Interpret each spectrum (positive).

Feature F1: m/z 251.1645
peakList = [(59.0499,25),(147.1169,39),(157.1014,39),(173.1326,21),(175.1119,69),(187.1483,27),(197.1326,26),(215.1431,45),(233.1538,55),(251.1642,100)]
The ion is C15H23O3+. Estimated probability 1.00. Retention 18.9 min.
Peaks:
59.0499 = C3H7O+
147.1169 = C11H15+
157.1014 = C12H13+ loss of C3H10O3
173.1326 = C13H17+ loss of C2H6O3
175.1119 = C12H15O+ loss of C3H8O2
187.1483 = C14H19+ loss of CH2O2 + H2O
197.1326 = C15H17+ loss of 3 H2O
215.1431 = C15H19O+ loss of 2 H2O
233.1538 = C15H21O2+ loss of H2O
251.1642 = C15H23O3+ precursor

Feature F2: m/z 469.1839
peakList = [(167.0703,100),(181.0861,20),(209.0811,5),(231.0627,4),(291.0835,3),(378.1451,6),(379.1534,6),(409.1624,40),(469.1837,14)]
C24H30NaO8+; most likely C24H30O8 as [M+Na]+. No structure assigned. Estimated probability 0.98. Retention 19.6 min.
Structure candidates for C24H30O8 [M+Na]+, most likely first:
0.16 CC=Cc1cc(OC)c(OC(C)C(OC(C)=O)c2cc(OC)c(O)c(OC)c2)c(OC)c1
0.84 not listed
Peaks:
167.0703 = C9H11O3+
181.0861 = C10H13O3+
209.0811 = C11H13O4+
379.1534 = C21H24NaO5+ loss of C3H6O3
409.1624 = C22H26NaO6+ loss of C2H4O2
469.1837 = C24H30NaO8+ precursor

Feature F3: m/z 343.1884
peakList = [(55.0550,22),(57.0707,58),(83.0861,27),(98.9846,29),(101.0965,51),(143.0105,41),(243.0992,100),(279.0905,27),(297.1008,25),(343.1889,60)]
C14H32O7P+; most likely C14H31O7P as [M+H]+. No structure assigned. Likely class: Organic phosphoric acids and derivatives. Estimated probability 0.93. Retention 19.3 min.
Structure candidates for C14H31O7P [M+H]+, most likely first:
0.30 bis(2-butoxyethyl) 2-hydroxyethyl phosphate, CCCCOCCOP(=O)(OCCO)OCCOCCCC
0.11 CCCCOCCOCCOP(=O)(O)OCCOCCCC (in silico)
0.59 not listed
Peaks:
55.0550 = C4H7+
57.0707 = C4H9+
83.0861 = C6H11+
98.9846 = H4O4P+
101.0965 = C6H13O+
143.0105 = C2H8O5P+
243.0992 = C8H20O6P+
343.1889 = C14H32O7P+ precursor

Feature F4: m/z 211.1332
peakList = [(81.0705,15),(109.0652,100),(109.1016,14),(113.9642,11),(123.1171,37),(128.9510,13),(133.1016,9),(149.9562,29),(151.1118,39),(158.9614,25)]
The ion is C12H19O3+. Estimated probability 1.00. Retention 19.7 min.
Peaks:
81.0705 = C6H9+
109.0652 = C7H9O+
109.1016 = C8H13+
123.1171 = C9H15+ loss of C3H4O3
133.1016 = C10H13+ loss of C2H6O3
151.1118 = C10H15O+ loss of C2H4O2

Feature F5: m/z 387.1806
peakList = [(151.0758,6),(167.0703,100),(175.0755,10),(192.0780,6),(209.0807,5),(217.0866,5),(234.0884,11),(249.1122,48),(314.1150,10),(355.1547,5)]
The ion is C22H27O6+. Estimated probability 1.00. Retention 19.6 min.
Peaks:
151.0758 = C9H11O2+
167.0703 = C9H11O3+
175.0755 = C11H11O2+
209.0807 = C11H13O4+
217.0866 = C13H13O3+
234.0884 = C13H14O4+•
249.1122 = C14H17O4+
355.1547 = C21H23O5+ loss of CH4O

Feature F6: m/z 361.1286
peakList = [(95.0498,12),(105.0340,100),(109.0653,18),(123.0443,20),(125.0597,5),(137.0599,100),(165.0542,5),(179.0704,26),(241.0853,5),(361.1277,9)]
The ion is C19H21O7+. Likely class: Benzene and substituted derivatives. Estimated probability 0.98. Retention 19.7 min.
Peaks:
95.0498 = C6H7O+
105.0340 = C7H5O+
109.0653 = C7H9O+
123.0443 = C7H7O2+
125.0597 = C7H9O2+
137.0599 = C8H9O2+
165.0542 = C9H9O3+
179.0704 = C10H11O3+
361.1277 = C19H21O7+ precursor

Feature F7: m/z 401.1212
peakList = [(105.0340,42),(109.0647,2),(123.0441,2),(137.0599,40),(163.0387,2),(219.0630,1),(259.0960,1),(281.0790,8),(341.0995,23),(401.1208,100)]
C19H22NaO8+; most likely C19H22O8 as [M+Na]+. No structure assigned. Likely class: Benzene and substituted derivatives. Estimated probability 1.00. Retention 19.6 min.
Structure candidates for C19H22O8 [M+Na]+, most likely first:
0.13 cleistenediol C, COC1C=CC(OC(C)=O)C(OC(C)=O)C1(O)COC(=O)c1ccccc1
0.09 CC(=O)OC1OC(COC(=O)c2ccccc2)C(O)(C2CC2)C1OC(C)=O
0.05 C=C1OC(OC)C(OC(C)=O)C(C)(OC(C)=O)C1OC(=O)c1ccccc1
0.04 C=C1OC(OC)C(COC(C)=O)C(OC(C)=O)C1OC(=O)c1ccccc1
0.03 COC1OC2(CC2COC(=O)c2ccccc2)C(OC(C)=O)C1OC(C)=O
0.66 not listed
Peaks:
105.0340 = C7H5O+
123.0441 = C7H7O2+
137.0599 = C8H9O2+
163.0387 = C9H7O3+
281.0790 = C15H14NaO4+
341.0995 = C17H18NaO6+ loss of C2H4O2
401.1208 = C19H22NaO8+ precursor

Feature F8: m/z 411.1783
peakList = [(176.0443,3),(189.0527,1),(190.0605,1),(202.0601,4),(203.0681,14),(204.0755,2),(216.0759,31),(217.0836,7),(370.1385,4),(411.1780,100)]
C22H28NaO6+; most likely C22H28O6 as [M+Na]+. No structure assigned. Estimated probability 0.93. Retention 20.0 min.
Structure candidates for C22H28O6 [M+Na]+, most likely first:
0.30 C=CCc1cc(OC)c(OC(C)C(O)c2ccc(OC)c(OC)c2)c(OC)c1
0.19 C=CCc1cc(OC)c(OC(C)C(OC)c2ccc(O)c(OC)c2)c(OC)c1
0.51 not listed
Peaks:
202.0601 = C10H11NaO3+•
203.0681 = C10H12NaO3+
216.0759 = C11H13NaO3+•
217.0836 = C11H14NaO3+
370.1385 = C19H23NaO6+•
411.1780 = C22H28NaO6+ precursor

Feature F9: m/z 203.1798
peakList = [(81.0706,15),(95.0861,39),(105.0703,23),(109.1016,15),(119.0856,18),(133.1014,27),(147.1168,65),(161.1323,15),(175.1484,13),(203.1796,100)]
The ion is C15H23+. Estimated probability 1.00. Retention 18.8 min.
Peaks:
81.0706 = C6H9+
95.0861 = C7H11+
105.0703 = C8H9+ loss of C7H14
109.1016 = C8H13+ loss of C7H10
119.0856 = C9H11+ loss of C6H12
133.1014 = C10H13+ loss of C5H10
147.1168 = C11H15+ loss of C4H8
161.1323 = C12H17+ loss of C3H6
175.1484 = C13H19+ loss of C2H4
203.1796 = C15H23+ precursor

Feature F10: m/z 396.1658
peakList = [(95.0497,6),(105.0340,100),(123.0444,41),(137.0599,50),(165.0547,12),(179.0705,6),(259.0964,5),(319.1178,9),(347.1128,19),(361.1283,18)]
C19H26NO8+; most likely C19H22O8 as [M+NH4]+. No structure assigned. Likely class: Benzene and substituted derivatives. Estimated probability 0.99. Retention 19.6 min.
Structure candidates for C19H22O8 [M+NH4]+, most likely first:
0.05 COC1OC2(CC2COC(=O)c2ccccc2)C(OC(C)=O)C1OC(C)=O
0.05 COC1OC2(CCC2OC(=O)c2ccccc2)C(OC(C)=O)C1OC(C)=O
0.04 cleistenediol C, COC1C=CC(OC(C)=O)C(OC(C)=O)C1(O)COC(=O)c1ccccc1
0.03 C=C1OC(OC)C(OC(C)=O)C(C)(OC(C)=O)C1OC(=O)c1ccccc1
0.83 not listed
Peaks:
95.0497 = C6H7O+
105.0340 = C7H5O+
123.0444 = C7H7O2+
137.0599 = C8H9O2+
165.0547 = C9H9O3+
179.0705 = C10H11O3+
259.0964 = C15H15O4+
319.1178 = C17H19O6+ loss of C2H7NO2
347.1128 = C18H19O7+ loss of CH7NO
361.1283 = C19H21O7+ loss of H2O + NH3

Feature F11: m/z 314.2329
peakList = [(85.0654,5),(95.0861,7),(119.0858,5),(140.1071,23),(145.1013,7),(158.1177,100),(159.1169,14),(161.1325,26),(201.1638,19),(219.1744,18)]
Best ion formula, uncertain: C17H32NO4+. Estimated probability 0.79. Retention 19.3 min.
Peaks:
85.0654 = C5H9O+
95.0861 = C7H11+
119.0858 = C9H11+
140.1071 = C8H14NO+
145.1013 = C11H13+
158.1177 = C8H16NO2+
159.1169 = C12H15+
161.1325 = C12H17+
201.1638 = C15H21+
219.1744 = C15H23O+ loss of C2H9NO3

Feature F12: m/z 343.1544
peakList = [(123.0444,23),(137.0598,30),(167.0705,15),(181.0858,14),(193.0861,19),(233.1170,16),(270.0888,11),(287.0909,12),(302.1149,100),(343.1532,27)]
The ion is C20H23O5+. Estimated probability 1.00. Retention 19.7 min.
Peaks:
123.0444 = C7H7O2+
137.0598 = C8H9O2+
167.0705 = C9H11O3+
181.0858 = C10H13O3+
193.0861 = C11H13O3+
233.1170 = C14H17O3+
270.0888 = C16H14O4+•
302.1149 = C17H18O5+•
343.1532 = C20H23O5+ precursor

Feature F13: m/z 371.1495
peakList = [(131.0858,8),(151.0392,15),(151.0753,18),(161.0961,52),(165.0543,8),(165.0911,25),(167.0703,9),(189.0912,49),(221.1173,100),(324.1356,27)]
Best ion formula, uncertain: C21H23O6+. Estimated probability 0.83. Retention 20.0 min.
Peaks:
131.0858 = C10H11+
151.0392 = C8H7O3+
151.0753 = C9H11O2+
161.0961 = C11H13O+
165.0543 = C9H9O3+
165.0911 = C10H13O2+
167.0703 = C9H11O3+
189.0912 = C12H13O2+
221.1173 = C13H17O3+
324.1356 = C20H20O4+•

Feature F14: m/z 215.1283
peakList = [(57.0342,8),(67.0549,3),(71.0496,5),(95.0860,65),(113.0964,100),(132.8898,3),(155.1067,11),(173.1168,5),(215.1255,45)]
The ion is C11H19O4+. Estimated probability 0.98. Retention 19.1 min.
Structure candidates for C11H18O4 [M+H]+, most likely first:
0.08 [(Z)-2-acetyloxyhept-1-enyl] acetate, CCCCCC(=COC(C)=O)OC(C)=O
0.05 (1-acetyloxy-2-methylhex-2-enyl) acetate, CCCC=C(C)C(OC(C)=O)OC(C)=O
0.87 not listed
Peaks:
57.0342 = C3H5O+
71.0496 = C4H7O+
95.0860 = C7H11+
113.0964 = C7H13O+
155.1067 = C9H15O2+ loss of C2H4O2
173.1168 = C9H17O3+ loss of C2H2O

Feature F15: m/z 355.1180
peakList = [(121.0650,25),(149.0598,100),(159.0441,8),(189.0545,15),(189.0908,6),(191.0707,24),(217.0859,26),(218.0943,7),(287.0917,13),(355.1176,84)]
C20H19O6+; most likely C20H18O6 as [M+H]+. No structure assigned. Estimated probability 0.84. Retention 20.2 min.
Structure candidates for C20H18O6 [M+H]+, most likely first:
0.39 Carpanone, CC1C=C2C(=O)C=C3OCOC34Oc3cc5c(cc3C(C1C)C24)OCO5
0.61 not listed
Peaks:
121.0650 = C8H9O+
149.0598 = C9H9O2+
159.0441 = C10H7O2+
189.0545 = C11H9O3+
189.0908 = C12H13O2+
191.0707 = C11H11O3+
217.0859 = C13H13O3+
287.0917 = C16H15O5+ loss of C4H4O
355.1176 = C20H19O6+ precursor

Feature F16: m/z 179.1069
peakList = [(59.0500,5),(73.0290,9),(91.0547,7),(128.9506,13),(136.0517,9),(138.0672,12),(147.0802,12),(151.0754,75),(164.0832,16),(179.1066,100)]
The ion is C11H15O2+. Likely class: Benzene and substituted derivatives. Estimated probability 1.00. Retention 19.9 min.
Structure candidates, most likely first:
0.15 Methyl isoeugenol, CC=Cc1ccc(OC)c(OC)c1 as [M+H]+
0.12 1-(3,4-dimethoxyphenyl)propan-2-ol, COc1ccc(CC(C)O)cc1OC as [M+H-H2O]+
0.73 not listed
Peaks:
59.0500 = C3H7O+
73.0290 = C3H5O2+
91.0547 = C7H7+ loss of C4H8O2
136.0517 = C8H8O2+•
138.0672 = C8H10O2+•
147.0802 = C10H11O+ loss of CH4O
151.0754 = C9H11O2+ loss of C2H4
164.0832 = C10H12O2+•
179.1066 = C11H15O2+ precursor

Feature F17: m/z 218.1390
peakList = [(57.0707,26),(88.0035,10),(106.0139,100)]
The ion is C10H20NO4+. Estimated probability 1.00. Retention 19.8 min.
Peaks:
57.0707 = C4H9+
88.0035 = C2H2NO3+
106.0139 = C2H4NO4+

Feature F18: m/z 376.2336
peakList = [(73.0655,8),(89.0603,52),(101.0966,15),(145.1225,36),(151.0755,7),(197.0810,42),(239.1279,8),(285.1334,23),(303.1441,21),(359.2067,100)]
C18H34NO7+; most likely C18H30O7 as [M+NH4]+. No structure assigned. Estimated probability 0.96. Retention 19.6 min.
Peaks:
73.0655 = C4H9O+
89.0603 = C4H9O2+
101.0966 = C6H13O+
145.1225 = C8H17O2+
151.0755 = C9H11O2+
197.0810 = C10H13O4+
303.1441 = C14H23O7+ loss of C4H11N
359.2067 = C18H31O7+ loss of NH3

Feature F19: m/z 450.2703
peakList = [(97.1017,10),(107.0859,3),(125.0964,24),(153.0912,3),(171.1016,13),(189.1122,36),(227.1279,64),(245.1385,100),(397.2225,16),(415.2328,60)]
Best ion formula, uncertain: C21H40NO9+. Retention 19.1 min.
Peaks:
97.1017 = C7H13+
125.0964 = C8H13O+
171.1016 = C9H15O3+
189.1122 = C9H17O4+
227.1279 = C12H19O4+
245.1385 = C12H21O5+
397.2225 = C21H33O7+ loss of 2 H2O + NH3
415.2328 = C21H35O8+ loss of H2O + NH3

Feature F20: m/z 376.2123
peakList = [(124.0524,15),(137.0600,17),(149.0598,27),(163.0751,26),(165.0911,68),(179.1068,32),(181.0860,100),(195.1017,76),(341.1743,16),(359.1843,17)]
C21H30NO5+; most likely C21H26O5 as [M+NH4]+. No structure assigned. Estimated probability 0.99. Retention 19.1 min.
Peaks:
124.0524 = C7H8O2+•
137.0600 = C8H9O2+
149.0598 = C9H9O2+
163.0751 = C10H11O2+
165.0911 = C10H13O2+
179.1068 = C11H15O2+
181.0860 = C10H13O3+
195.1017 = C11H15O3+

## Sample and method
Organism: Piper nigrum
MS platform: Q Exactive
Run details: material: leaf
Project: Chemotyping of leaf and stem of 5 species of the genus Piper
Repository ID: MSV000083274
